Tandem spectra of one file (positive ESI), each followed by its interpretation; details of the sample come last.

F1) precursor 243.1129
57.0706 3
61.0225 1
61.0261 1
62.0609 5 C2H8NO+
71.0861 1
101.9502 2
109.0288 2
114.9567 7
130.0083 13
143.0859 1
143.9978 2
148.0188 7
160.9496 8
160.9872 7
170.0973 2
178.9603 22
178.9977 7
187.0760 2
187.1247 1
188.1073 5 C12H14NO+ (C2HNO lost)
198.0918 100 C13H12NO+ (CH3NO lost)
199.0874 1
201.9768 2
215.0709 6
215.1194 10 C13H15N2O+ (CO lost)
216.1025 29 C13H14NO2+ (HCN lost)
226.0869 63 C14H12NO2+ (NH3 lost)
243.1131 73 precursor
Call: Ion formula C14H15N2O2+; adduct and structure open. Estimated probability 0.99. Eluted at 731 s.

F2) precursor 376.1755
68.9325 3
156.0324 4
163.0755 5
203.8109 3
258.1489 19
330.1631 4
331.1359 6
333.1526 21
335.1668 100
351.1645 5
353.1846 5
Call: Not annotated. Eluted at 717 s.

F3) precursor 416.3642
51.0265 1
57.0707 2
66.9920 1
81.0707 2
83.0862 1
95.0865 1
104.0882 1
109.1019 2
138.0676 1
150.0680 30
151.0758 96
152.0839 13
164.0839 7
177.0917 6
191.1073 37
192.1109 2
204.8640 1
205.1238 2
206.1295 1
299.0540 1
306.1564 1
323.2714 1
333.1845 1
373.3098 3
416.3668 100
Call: No annotation. Eluted at 754 s.

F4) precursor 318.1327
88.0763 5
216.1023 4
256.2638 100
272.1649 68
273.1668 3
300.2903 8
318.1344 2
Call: Unassigned. Eluted at 726 s.

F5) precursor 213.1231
61.0292 2
70.0659 1
72.0816 2
86.0972 1
123.0924 1
131.9301 4
135.0921 25 C8H11N2+ (C2H6O3 lost)
140.1438 1
147.0921 2
149.1077 9 C9H13N2+ (CH2O2 + H2O lost)
149.9409 3
151.0868 3 C8H11N2O+ (C2H6O2 lost)
154.9902 1
159.0920 2
165.1027 3 C9H13N2O+ (CH4O2 lost)
168.1382 1
173.0013 1
177.1027 47 C10H13N2O+ (2 H2O lost)
178.1069 1
185.1653 1
195.1132 41 C10H15N2O2+ (H2O lost)
196.1159 1
213.1239 100 precursor
Call: Ion C10H17N2O3+, likely [M+H]+ of C10H16N2O3; structure open. Likely class: Diazines. Estimated probability 0.99. Eluted at 717 s.
Ranked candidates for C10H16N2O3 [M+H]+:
8% Cc1cnc(C)c(CC(O)C(O)CO)n1 (in silico)
7% 4-(5,6-dimethylpyrazin-2-yl)butane-1,2,3-triol, Cc1ncc(CC(O)C(O)CO)nc1C
4% Cc1cnc(CC(O)C(O)CO)c(C)n1 (in silico)
81% other

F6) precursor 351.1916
67.0551 4 C5H7+
69.0707 5 C5H9+
81.0706 10 C6H9+
95.0862 5 C7H11+
98.0859 4
121.1014 4 C9H13+
167.0677 4 C4H11N2O5+
180.1390 4 C11H18NO+
189.0073 8
194.1178 17 C11H16NO2+
199.0278 6
210.1136 4
211.9382 5
216.1389 7 C14H18NO+
220.0982 8 C12H14NO3+
221.7923 5
234.1496 9 C14H20NO2+
236.1654 100 C14H22NO2+
259.1796 4
262.1447 8 C15H20NO3+ (C3H7NO2 lost)
295.9706 4
305.1874 80 C17H25N2O3+ (CH2O2 lost)
309.0715 5
333.1776 5
Call: Ion C18H27N2O5+, likely [M+H]+ of C18H26N2O5; structure open. Likely class: Carboxylic acids and derivatives. Estimated probability 0.93. Eluted at 745 s.
Ranked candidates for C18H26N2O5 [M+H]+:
38% disofenin, CC(C)c1cccc(C(C)C)c1NC(=O)CN(CC(=O)O)CC(=O)O
62% other

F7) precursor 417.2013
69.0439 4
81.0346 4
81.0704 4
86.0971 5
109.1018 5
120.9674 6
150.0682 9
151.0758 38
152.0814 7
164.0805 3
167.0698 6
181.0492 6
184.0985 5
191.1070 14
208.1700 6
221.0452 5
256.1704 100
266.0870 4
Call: Unassigned. Eluted at 720 s.

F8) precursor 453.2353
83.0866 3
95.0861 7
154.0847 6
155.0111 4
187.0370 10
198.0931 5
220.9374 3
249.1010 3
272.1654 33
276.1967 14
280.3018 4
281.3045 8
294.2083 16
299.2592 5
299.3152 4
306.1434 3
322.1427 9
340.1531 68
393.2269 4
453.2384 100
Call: No annotation. Eluted at 752 s.

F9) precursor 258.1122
60.0450 2 C2H6NO+
81.0339 2
95.0134 1
95.0857 1
104.1069 1
105.0702 2
108.0450 30 C6H6NO+
123.0810 2
126.0553 3 C6H8NO2+
135.0443 4 C8H7O2+
136.0397 3 C7H6NO2+
151.0758 49 C9H11O2+
152.0779 1
162.0920 3 C10H12NO+ (C5H4O2 lost)
170.0976 5 C12H12N+ (C3H4O3 lost)
177.0546 2 C10H9O3+ (C5H7N lost)
185.0595 2
188.1077 3 C12H14NO+ (C3H2O2 lost)
190.0863 5 C11H12NO2+ (C4H4O lost)
198.0924 3 C13H12NO+ (C2H4O2 lost)
212.1072 8 C14H14NO+ (CH2O2 lost)
213.0541 2
215.0949 2
216.1027 13 C13H14NO2+ (C2H2O lost)
217.0846 2
230.0812 1
230.1194 8 C14H16NO2+ (CO lost)
258.1126 100 precursor
Call: Ion formula C15H16NO3+; adduct and structure open. Estimated probability 0.99. Eluted at 716 s.

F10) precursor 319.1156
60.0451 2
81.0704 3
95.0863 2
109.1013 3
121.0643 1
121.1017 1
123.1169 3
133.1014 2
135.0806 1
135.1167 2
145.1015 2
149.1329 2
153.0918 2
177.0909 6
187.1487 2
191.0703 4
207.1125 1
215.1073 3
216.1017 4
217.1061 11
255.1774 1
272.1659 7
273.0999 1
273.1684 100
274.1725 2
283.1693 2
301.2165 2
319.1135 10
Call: No confident match or formula. Eluted at 716 s.

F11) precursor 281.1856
108.0450 2
109.0289 1
123.0921 6 C7H11N2+
135.0921 6 C8H11N2+
147.0918 1
149.0716 2
149.1076 5 C9H13N2+
151.0869 3
156.1387 1
161.1079 2
165.1029 2
177.1028 33 C10H13N2O+
179.1186 2
187.0869 4
193.0974 2
195.1131 100 C10H15N2O2+ (C5H10O lost)
196.1164 2
266.1628 3
281.1866 34 precursor
Call: Ion formula C15H25N2O3+; adduct and structure open. Estimated probability 0.96. Eluted at 716 s.

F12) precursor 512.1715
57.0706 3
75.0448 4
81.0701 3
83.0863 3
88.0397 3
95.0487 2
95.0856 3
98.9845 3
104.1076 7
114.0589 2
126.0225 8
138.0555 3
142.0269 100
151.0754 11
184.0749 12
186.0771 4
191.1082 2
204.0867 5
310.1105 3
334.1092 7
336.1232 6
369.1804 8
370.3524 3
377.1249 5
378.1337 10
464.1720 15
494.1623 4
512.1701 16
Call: Unknown. Eluted at 717 s.

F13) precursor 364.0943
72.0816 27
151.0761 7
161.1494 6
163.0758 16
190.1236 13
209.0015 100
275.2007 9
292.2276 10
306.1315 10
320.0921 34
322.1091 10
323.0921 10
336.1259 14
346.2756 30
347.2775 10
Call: No annotation. Eluted at 711 s.

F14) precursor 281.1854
57.0707 19 C4H9+
67.0549 10 C5H7+
69.0705 20 C5H9+
71.0865 9 C5H11+
81.0709 24 C6H9+
83.0863 30 C6H11+
95.0865 26 C7H11+
97.0653 9 C6H9O+
97.1016 20 C7H13+
109.0289 33 C6H5O2+
109.1015 14 C8H13+
111.1177 9 C8H15+
121.1018 9 C9H13+
135.1169 13 C10H15+
149.0601 18 C9H9O2+
150.0631 22
156.1387 21 C9H18NO+
161.0604 22
167.1184 33 C9H15N2O+
177.1025 18 C10H13N2O+
187.0873 15
195.1140 49 C10H15N2O2+ (C5H10O lost)
207.0054 12
237.1967 19 C14H25N2O+ (CO2 lost)
247.2417 9
253.0962 9
265.2520 10
281.1866 100 precursor
Call: Ion formula C15H25N2O3+; adduct and structure open. Estimated probability 0.99. Eluted at 748 s.

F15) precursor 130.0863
56.0503 2
74.0244 1
78.9978 13
84.0451 100 C4H6NO+ (C2H6O lost)
84.0815 22 C5H10N+ (CH2O2 lost)
85.0485 2
97.0083 18
102.0137 3
112.0763 2
120.0241 8
130.0866 13 precursor
Call: Ion formula C6H12NO2+; adduct and structure open. Estimated probability 1.00. Eluted at 716 s.

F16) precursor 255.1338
57.0706 6 C4H9+
69.0706 6 C5H9+
71.0862 5 C5H11+
81.0704 8 C6H9+
93.0701 5 C7H9+
95.0860 9 C7H11+
109.1013 7 C8H13+
135.0443 6 C8H7O2+
135.0927 18 C8H11N2+
135.1169 8 C10H15+
147.0917 7 C9H11N2+
149.1072 11 C9H13N2+
159.0915 10 C10H11N2+ (C2H8O4 lost)
159.1170 6
165.1028 11 C9H13N2O+ (C3H6O3 lost)
177.1028 100 C10H13N2O+ (C2H6O3 lost)
177.1285 5
182.0968 11
188.1073 7
195.1135 55 C10H15N2O2+ (C2H4O2 lost)
200.1077 17
210.0917 7
213.1242 10 C10H17N2O3+ (C2H2O lost)
227.0703 15
228.1034 14
237.0983 6
237.1243 74 C12H17N2O3+ (H2O lost)
237.1652 6
Call: Ion C12H19N2O4+, likely [M+H]+ of C12H18N2O4; structure open. Estimated probability 0.92. Eluted at 748 s.

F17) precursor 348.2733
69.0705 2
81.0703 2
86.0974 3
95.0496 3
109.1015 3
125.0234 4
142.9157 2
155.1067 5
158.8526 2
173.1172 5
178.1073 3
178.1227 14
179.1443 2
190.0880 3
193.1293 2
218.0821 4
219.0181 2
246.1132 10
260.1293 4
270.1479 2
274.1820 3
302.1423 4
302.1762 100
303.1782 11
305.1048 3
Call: Unassigned. Eluted at 727 s.

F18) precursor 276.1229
69.0706 11 C5H9+
79.0552 8 C6H7+
81.0345 9 C5H5O+
81.0705 15 C6H9+
93.0708 10 C7H9+
95.0135 9 C5H3O2+
95.0864 14 C7H11+
107.0865 13 C8H11+
109.1014 11 C8H13+
111.0443 14 C6H7O2+
113.9644 45
119.0861 9 C9H11+
121.0655 8 C8H9O+
121.1021 14 C9H13+
131.9748 8
135.1177 10 C10H15+
137.0603 100 C8H9O2+
137.0965 7 C9H13O+
147.1171 10 C11H15+
154.9672 33
163.0758 98 C10H11O2+
163.1119 7 C11H15O+
172.9778 30
177.1105 8
203.1808 7
211.9324 17
230.1177 29 C14H16NO2+ (CH2O2 lost)
252.9360 10
Call: Ion formula C15H18NO4+; adduct and structure open. Estimated probability 0.99. Eluted at 756 s.

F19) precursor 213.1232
61.0292 2
70.0659 1
72.0816 2
81.0708 1
86.0971 1
93.0705 1
123.0924 2
131.9303 4
135.0921 24 C8H11N2+ (C2H6O3 lost)
140.1444 1
147.0919 2
149.1077 9 C9H13N2+ (CH2O2 + H2O lost)
149.1330 1
149.9411 3
151.0870 3 C8H11N2O+ (C2H6O2 lost)
159.0924 1
165.1027 3 C9H13N2O+ (CH4O2 lost)
168.1391 1
171.0813 1
172.9570 1
177.1028 47 C10H13N2O+ (2 H2O lost)
178.1061 1
185.0713 1
185.1656 1
195.1133 40 C10H15N2O2+ (H2O lost)
196.1170 1
198.0526 1
213.1241 100 precursor
Call: Ion C10H17N2O3+, likely [M+H]+ of C10H16N2O3; structure open. Likely class: Diazines. Estimated probability 0.98. Eluted at 739 s.
Ranked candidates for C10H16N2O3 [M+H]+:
8% Cc1cnc(C)c(CC(O)C(O)CO)n1 (in silico)
7% 4-(5,6-dimethylpyrazin-2-yl)butane-1,2,3-triol, Cc1ncc(CC(O)C(O)CO)nc1C
4% Cc1cnc(CC(O)C(O)CO)c(C)n1 (in silico)
81% other

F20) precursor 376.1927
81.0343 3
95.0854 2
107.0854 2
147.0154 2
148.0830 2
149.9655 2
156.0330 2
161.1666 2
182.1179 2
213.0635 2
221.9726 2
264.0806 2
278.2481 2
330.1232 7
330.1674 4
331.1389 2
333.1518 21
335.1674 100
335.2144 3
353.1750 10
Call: Not annotated. Eluted at 738 s.

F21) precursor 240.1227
57.0707 2 C4H9+
60.0185 2
60.0295 2
60.0448 1 C2H6NO+
69.0705 4 C5H9+
71.0860 1 C5H11+
83.0862 1 C6H11+
89.0601 1 C4H9O2+
109.1015 2 C8H13+
126.0553 13 C6H8NO2+
130.9668 1
140.0346 3 C6H6NO3+
151.0865 1
158.9492 3
176.9596 4
177.1028 2
182.1194 2
183.1738 2
185.0608 1
187.1353 1
192.1385 3
194.0818 2 C10H12NO3+ (C2H6O lost)
194.1175 5 C11H16NO2+ (CH2O2 lost)
194.1539 4
201.1657 1
212.1087 1
222.1125 2 C12H16NO3+ (H2O lost)
240.1237 100 precursor
Call: Ion formula C12H18NO4+; adduct and structure open. Estimated probability 0.96. Eluted at 730 s.

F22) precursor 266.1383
57.0707 7 C4H9+
57.9769 5
60.0451 6 C2H6NO+
62.9894 6
78.9564 4
81.0705 5 C6H9+
91.0546 6 C7H7+
121.1011 5 C9H13+
125.1217 4
135.0445 9 C8H7O2+
142.1235 6 C8H16NO+
147.0448 6 C9H7O2+
149.0602 100 C9H9O2+
151.0864 7
165.1027 17
167.1182 6
178.0866 5 C10H12NO2+ (C4H8O2 lost)
181.0992 10
210.0931 6
220.1342 10 C13H18NO2+ (CH2O2 lost)
238.0881 20
238.1818 6
239.0692 5
248.1289 13 C14H18NO3+ (H2O lost)
249.1893 5
Call: Ion formula C14H20NO4+; adduct and structure open. Estimated probability 0.94. Eluted at 721 s.

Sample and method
Source given for the study: cereal vinegar sediment (food)
Acquired on: Q Exactive HF-X
Study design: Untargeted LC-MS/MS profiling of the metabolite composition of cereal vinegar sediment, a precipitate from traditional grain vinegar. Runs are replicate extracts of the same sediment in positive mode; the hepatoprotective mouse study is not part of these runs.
Method: positive mode, HSS T3, Q Exactive HF-X
Material: cereal vinegar sediment
Extract: 80% methanol
Data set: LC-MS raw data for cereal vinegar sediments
